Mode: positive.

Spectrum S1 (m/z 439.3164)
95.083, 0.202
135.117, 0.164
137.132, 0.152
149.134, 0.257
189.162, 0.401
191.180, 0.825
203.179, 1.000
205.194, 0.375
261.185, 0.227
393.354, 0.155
Composition C29H43O3+; not identified further. (p = 0.99). Retention 7.8 min.
Assigned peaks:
135.117: C10H15+
137.132: C10H17+
189.162: C14H21+
191.180: C14H23+
203.179: C15H23+
205.194: C15H25+
261.185: C17H25O2+

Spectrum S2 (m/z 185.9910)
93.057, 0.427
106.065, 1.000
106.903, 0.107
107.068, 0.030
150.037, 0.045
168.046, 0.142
C7H9BrN+; most likely C7H8BrN as [M+H]+. No structure assigned. (p = 0.97). Retention 10.9 min.
Assigned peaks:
106.065: C7H8N+ (HBr lost)

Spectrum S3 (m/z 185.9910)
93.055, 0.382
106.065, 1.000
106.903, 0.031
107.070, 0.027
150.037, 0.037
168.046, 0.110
C7H9BrN+; most likely C7H8BrN as [M+H]+. No structure assigned. (p = 0.97). Retention 10.9 min.
Assigned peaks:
106.065: C7H8N+ (HBr lost)

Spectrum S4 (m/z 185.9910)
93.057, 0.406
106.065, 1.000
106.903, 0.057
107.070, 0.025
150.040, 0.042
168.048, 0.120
C7H9BrN+; most likely C7H8BrN as [M+H]+. No structure assigned. (p = 0.96). Retention 10.9 min.
Assigned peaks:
106.065: C7H8N+ (HBr lost)

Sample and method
Sample origin: Syzygium samarangense
MS platform: Xevo G2-S QTof
This injection: material: fruit peel water extract; extract: hot water (100 °C, 30 min); latitude and longitude as deposited: 32.88 N, 117.23 W
Study: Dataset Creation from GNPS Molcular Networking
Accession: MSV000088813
